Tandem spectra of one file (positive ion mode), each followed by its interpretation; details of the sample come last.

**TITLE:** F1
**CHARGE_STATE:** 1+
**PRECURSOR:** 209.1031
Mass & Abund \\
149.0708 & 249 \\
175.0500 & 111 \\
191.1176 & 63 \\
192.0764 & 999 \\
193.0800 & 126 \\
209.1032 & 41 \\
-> Composition C9H13N4O2+; not identified further. Confidence 1.00. It comes off at 0.7 min.
Peaks: m/z 149.0708 C8H9N2O+ (loss of CH4N2O) | m/z 192.0764 C9H10N3O2+ (loss of NH3) | m/z 209.1032 precursor
Chance of each structure: [3-(carbamoylamino)-4-methylphenyl]urea, Cc1ccc(NC(N)=O)cc1NC(N)=O as [M+H]+: 0.19 | [3-(carbamoylamino)-2-methylphenyl]urea, Cc1c(NC(N)=O)cccc1NC(N)=O as [M+H]+: 0.06 | (3-isocyanato-4-methylphenyl)urea, Cc1ccc(NC(N)=O)cc1N=C=O as [M+NH4]+: 0.05 | not listed: 0.70

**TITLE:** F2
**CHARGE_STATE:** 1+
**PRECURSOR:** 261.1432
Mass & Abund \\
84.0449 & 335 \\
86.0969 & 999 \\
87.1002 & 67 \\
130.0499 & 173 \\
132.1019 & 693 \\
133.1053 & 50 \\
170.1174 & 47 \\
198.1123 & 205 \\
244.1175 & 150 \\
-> Putatively gamma-Glutamylleucine (C11H20N2O5, [M+H]+): CC(C)CC(N=C(O)CCC(N)C(=O)O)C(=O)O No standard was run, so an isomer is possible. Belongs to Carboxylic acids and derivatives. It comes off at 0.8 min.
Peaks: m/z 84.0449 C4H6NO+ | m/z 86.0969 C5H12N+ | m/z 130.0499 C5H8NO3+ | m/z 132.1019 C6H14NO2+ | m/z 170.1174 C9H16NO2+ (loss of C2H5NO3) | m/z 198.1123 C10H16NO3+ (loss of CH5NO2) | m/z 244.1175 C11H18NO5+ (loss of NH3)

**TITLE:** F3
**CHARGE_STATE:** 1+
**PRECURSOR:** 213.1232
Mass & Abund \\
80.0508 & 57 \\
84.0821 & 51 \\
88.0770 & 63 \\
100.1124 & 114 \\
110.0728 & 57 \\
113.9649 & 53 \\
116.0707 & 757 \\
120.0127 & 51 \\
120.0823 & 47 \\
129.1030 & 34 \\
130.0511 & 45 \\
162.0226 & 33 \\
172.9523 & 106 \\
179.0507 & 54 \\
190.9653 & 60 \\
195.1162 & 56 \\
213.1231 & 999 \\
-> Composition C10H17N2O3+; not identified further. Likely class: Carboxylic acids and derivatives. Possibly formed in the source. Confidence 0.95. It comes off at 0.8 min.
Peaks: m/z 100.1124 C6H14N+ | m/z 116.0707 C5H10NO2+ (loss of C5H7NO) | m/z 129.1030 C6H13N2O+ (loss of C4H4O2) | m/z 213.1231 precursor

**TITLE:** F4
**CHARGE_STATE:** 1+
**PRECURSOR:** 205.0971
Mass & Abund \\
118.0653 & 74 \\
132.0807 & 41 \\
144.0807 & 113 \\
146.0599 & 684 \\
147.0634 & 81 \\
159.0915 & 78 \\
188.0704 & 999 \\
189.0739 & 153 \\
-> C11H12N2O2, seen as [M+H]+. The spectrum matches Tryptophan, C(=O)(O)C(N)Cc1c[nH]c2ccccc12 (MSI level 2). Alternative with the same formula: O=C(O)CNCc1c[nH]c2ccccc12. Belongs to Organoheterocyclic compounds / Indoles and derivatives. It comes off at 0.8 min.
Peaks: m/z 118.0653 C8H8N+ (loss of C3H5NO2) | m/z 132.0807 C9H10N+ (loss of C2H3NO2) | m/z 144.0807 C10H10N+ (loss of CH3NO2) | m/z 146.0599 C9H8NO+ (loss of C2H5NO) | m/z 159.0915 C10H11N2+ (loss of CH2O2) | m/z 188.0704 C11H10NO2+ (loss of NH3)

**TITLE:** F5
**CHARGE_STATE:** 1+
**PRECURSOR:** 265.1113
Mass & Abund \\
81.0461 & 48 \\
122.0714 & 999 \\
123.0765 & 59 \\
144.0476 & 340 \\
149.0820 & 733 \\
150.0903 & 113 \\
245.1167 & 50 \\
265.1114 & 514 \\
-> Composition C12H17N4OS+; not identified further. Likely class: Diazines. Confidence 1.00. It comes off at 0.8 min.
Peaks: m/z 122.0714 C6H8N3+ | m/z 144.0476 C6H10NOS+ | m/z 149.0820 C7H9N4+ | m/z 150.0903 C7H10N4+• | m/z 265.1114 precursor

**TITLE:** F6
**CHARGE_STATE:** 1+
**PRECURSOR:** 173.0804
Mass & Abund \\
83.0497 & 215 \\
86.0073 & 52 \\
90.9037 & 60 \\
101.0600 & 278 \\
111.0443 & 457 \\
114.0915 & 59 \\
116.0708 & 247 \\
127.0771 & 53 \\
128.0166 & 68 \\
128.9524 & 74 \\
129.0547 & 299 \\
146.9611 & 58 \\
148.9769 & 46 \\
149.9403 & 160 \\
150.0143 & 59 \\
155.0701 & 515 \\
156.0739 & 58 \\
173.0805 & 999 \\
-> Composition C8H13O4+; not identified further. Possibly formed in the source. Confidence 0.99. It comes off at 1.1 min.
Peaks: m/z 83.0497 C5H7O+ (loss of C3H6O3) | m/z 101.0600 C5H9O2+ (loss of C3H4O2) | m/z 111.0443 C6H7O2+ (loss of C2H6O2) | m/z 129.0547 C6H9O3+ (loss of C2H4O) | m/z 173.0805 precursor

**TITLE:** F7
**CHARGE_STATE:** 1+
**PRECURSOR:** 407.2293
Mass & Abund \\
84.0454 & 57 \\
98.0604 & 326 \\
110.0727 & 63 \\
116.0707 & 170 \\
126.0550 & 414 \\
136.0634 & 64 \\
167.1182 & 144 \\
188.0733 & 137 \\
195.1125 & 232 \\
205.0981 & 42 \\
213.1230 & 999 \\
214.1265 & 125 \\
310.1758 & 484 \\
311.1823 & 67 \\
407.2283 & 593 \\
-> Likely formula C20H30N4O5 ([M+H]+, ion C20H31N4O5+). Confidence 0.98. It comes off at 1.0 min.
Peaks: m/z 84.0454 C4H6NO+ | m/z 98.0604 C5H8NO+ | m/z 116.0707 C5H10NO2+ | m/z 126.0550 C6H8NO2+ | m/z 167.1182 C9H15N2O+ | m/z 195.1125 C10H15N2O2+ | m/z 205.0981 C11H13N2O2+ | m/z 213.1230 C10H17N2O3+ | m/z 310.1758 C15H24N3O4+ (loss of C5H7NO) | m/z 407.2283 precursor
Chance of each structure for C20H30N4O5 [M+H]+: O=C(O)C1CCCN1C(=O)C1CCCN1C(=O)C1CCCN1C(=O)C1CCCN1 (in silico): 0.22 | O=C(OC(=O)C1CCCN1C(=O)C1CCCN1)C1CCCN1C(=O)C1CCCN1: 0.04 | not listed: 0.74

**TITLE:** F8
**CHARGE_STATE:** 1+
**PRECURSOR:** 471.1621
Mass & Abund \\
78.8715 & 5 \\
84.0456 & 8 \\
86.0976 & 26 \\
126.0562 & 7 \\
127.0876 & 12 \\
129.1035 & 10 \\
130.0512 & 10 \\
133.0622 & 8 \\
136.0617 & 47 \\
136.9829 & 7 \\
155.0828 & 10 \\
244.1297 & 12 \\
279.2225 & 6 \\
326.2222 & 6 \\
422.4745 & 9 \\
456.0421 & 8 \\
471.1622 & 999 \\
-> Unassigned. It comes off at 0.7 min.

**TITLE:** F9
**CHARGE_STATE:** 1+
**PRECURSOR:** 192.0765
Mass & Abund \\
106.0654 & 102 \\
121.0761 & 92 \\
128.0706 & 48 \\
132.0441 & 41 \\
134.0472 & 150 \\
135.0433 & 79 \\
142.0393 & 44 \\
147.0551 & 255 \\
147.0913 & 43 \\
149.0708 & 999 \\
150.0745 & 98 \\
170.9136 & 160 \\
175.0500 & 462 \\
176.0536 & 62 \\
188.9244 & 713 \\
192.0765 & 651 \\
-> Likely formula C9H9N3O2 ([M+H]+, ion C9H10N3O2+). Confidence 0.90. It comes off at 0.8 min.
Peaks: m/z 106.0654 C7H8N+ (loss of C2H2N2O2) | m/z 121.0761 C7H9N2+ (loss of C2HNO2) | m/z 132.0441 C8H6NO+ (loss of CH4N2O) | m/z 134.0472 C7H6N2O+• | m/z 147.0551 C8H7N2O+ (loss of CH3NO) | m/z 149.0708 C8H9N2O+ (loss of HNCO) | m/z 175.0500 C9H7N2O2+ (loss of NH3) | m/z 192.0765 precursor

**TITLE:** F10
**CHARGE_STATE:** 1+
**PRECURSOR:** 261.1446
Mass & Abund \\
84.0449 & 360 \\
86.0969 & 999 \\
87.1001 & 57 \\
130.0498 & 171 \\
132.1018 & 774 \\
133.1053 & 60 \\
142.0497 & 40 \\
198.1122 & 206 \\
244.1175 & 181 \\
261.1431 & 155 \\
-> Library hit: gamma-Glutamylleucine; C11H20N2O5; [M+H]+; C(=O)(O)C(CC(C)C)N=C(O)CCC(N)C(=O)O. Isomers are not excluded. Class: Organic acids and derivatives > Carboxylic acids and derivatives. It comes off at 1.1 min.
Peaks: m/z 84.0449 C4H6NO+ | m/z 86.0969 C5H12N+ | m/z 130.0498 C5H8NO3+ | m/z 132.1018 C6H14NO2+ | m/z 142.0497 C6H8NO3+ | m/z 198.1122 C10H16NO3+ (loss of CH5NO2) | m/z 244.1175 C11H18NO5+ (loss of NH3) | m/z 261.1431 precursor

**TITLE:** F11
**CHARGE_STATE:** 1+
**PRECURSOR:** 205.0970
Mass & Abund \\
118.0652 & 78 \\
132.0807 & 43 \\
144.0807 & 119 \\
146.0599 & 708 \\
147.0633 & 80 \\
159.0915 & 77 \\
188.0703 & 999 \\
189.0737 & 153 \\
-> Putatively Tryptophan (C11H12N2O2, [M+H]+): NC(Cc1c[nH]c2ccccc12)C(=O)O The spectrum does not separate it from O=C(O)CNCc1c[nH]c2ccccc12. (Indoles and derivatives). It comes off at 0.9 min.
Peaks: m/z 118.0652 C8H8N+ (loss of C3H5NO2) | m/z 132.0807 C9H10N+ (loss of C2H3NO2) | m/z 144.0807 C10H10N+ (loss of CH3NO2) | m/z 146.0599 C9H8NO+ (loss of C2H5NO) | m/z 159.0915 C10H11N2+ (loss of CH2O2) | m/z 188.0703 C11H10NO2+ (loss of NH3)

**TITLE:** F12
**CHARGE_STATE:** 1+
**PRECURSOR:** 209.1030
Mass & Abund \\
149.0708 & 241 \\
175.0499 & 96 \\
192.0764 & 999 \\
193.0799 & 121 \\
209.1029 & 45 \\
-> Composition C9H13N4O2+; not identified further. Confidence 1.00. It comes off at 0.8 min.
Peaks: m/z 149.0708 C8H9N2O+ (loss of CH4N2O) | m/z 192.0764 C9H10N3O2+ (loss of NH3) | m/z 209.1029 precursor

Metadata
Organism: Homo sapiens
Mass spectrometer: Q Exactive
Preparation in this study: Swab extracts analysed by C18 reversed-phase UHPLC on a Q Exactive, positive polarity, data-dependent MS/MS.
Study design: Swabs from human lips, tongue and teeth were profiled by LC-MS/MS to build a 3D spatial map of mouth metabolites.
Material: mouth swab
Method: C18 RP-UHPLC, Q Exactive, positive mode
Study: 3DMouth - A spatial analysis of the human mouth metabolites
